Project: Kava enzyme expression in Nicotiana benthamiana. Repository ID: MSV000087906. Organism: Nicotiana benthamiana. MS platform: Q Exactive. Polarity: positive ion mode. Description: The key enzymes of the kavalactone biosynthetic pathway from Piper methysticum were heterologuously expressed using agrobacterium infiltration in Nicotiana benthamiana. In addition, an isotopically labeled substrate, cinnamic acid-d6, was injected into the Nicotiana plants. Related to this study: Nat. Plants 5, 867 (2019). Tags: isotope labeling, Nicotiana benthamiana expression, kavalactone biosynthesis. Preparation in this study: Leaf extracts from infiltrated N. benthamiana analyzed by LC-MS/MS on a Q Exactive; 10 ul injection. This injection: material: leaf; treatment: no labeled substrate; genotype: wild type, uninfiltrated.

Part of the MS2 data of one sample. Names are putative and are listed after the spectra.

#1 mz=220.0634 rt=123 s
above 40% of base peak: 98.0600 [C5H8NO+ (loss of C3H6O3S)] 174.0582 [C7H12NO2S+ (loss of CH2O2)]
10-40%: 220.0635 [C8H14NO4S+ precursor]
below 10%: 70.0652 [C4H8N+ (loss of C4H6O4S)] 77.0055 [C2H5OS+ (loss of C6H9NO3)] 85.0647 90.0548 105.0004 [C3H5O2S+ (loss of C5H9NO2)] 130.0320 202.1072
#2 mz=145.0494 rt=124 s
above 40% of base peak: 88.0756 99.0440 [C5H7O2+ (loss of CH2O2)]
10-40%: 71.0491 [C4H7O+ (loss of C2H2O3)] 121.9661 122.0191 127.0389 [C6H7O3+ (loss of H2O)] 145.0495 [C6H9O4+ precursor]
below 10%: 70.0652 81.0335 [C5H5O+ (loss of CH2O2 + H2O)] 85.0283 [C4H5O2+ (loss of C2H4O2)]
#3 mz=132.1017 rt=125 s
above 40% of base peak: 86.0963 [C5H12N+ (loss of CH2O2)]
10-40%: 88.0041 89.0018 98.0072
below 10%: 56.9650 69.0699 [C5H9+ (loss of CH5NO2)] 72.9371 88.0230 97.0094 113.9635
#4 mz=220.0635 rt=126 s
above 40% of base peak: 98.0600 [C5H8NO+ (loss of C3H6O3S)] 174.0582 [C7H12NO2S+ (loss of CH2O2)]
10-40%: 220.0635 [C8H14NO4S+ precursor]
below 10%: 70.0651 [C4H8N+ (loss of C4H6O4S)] 77.0055 [C2H5OS+ (loss of C6H9NO3)] 85.0647 90.0549 105.0004 [C3H5O2S+ (loss of C5H9NO2)] 130.0320 202.1070
#5 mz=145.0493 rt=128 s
above 40% of base peak: 99.0440 [C5H7O2+ (loss of CH2O2)]
10-40%: 71.0491 [C4H7O+ (loss of C2H2O3)] 85.0283 [C4H5O2+ (loss of C2H4O2)] 88.0756 121.9660 122.0191 127.0389 [C6H7O3+ (loss of H2O)] 145.0495 [C6H9O4+ precursor]
below 10%: 62.9292 81.0334 [C5H5O+ (loss of CH2O2 + H2O)]

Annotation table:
1 (220.0634): Level 3: related to the [M+H]+ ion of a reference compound, CC12CCC(=O)N1C(C(=O)O)CS2, with +H2O (+18.0106 Da). 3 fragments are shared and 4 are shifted. That gives C8H14NO4S+. Treat the relationship as a lead only.
2 (145.0494): Ion formula C6H9O4+; adduct and structure open.
3 (132.1017): Ion C6H14NO2+, likely [M+H]+ of C6H13NO2; structure open. Likely class: Carboxylic acids and derivatives. (p = 0.98).
Ranked candidates for C6H13NO2 [M+H]+: Leucine, CC(C)CC(N)C(=O)O (13%) | Isoleucine, CCC(C)C(N)C(=O)O (6%) | Norleucine, CCCCC(N)C(=O)O (4%) | other (77%)
4 (220.0635): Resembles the [M+H]+ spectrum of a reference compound (CC12CCC(=O)N1C(C(=O)O)CS2, m/z 202.0532); the precursor differs by +H2O. (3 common, 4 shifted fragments) Ion formula C8H14NO4S+. Treat the relationship as a lead only.
5 (145.0493): Ion formula C6H9O4+; adduct and structure open. (p = 1.00)
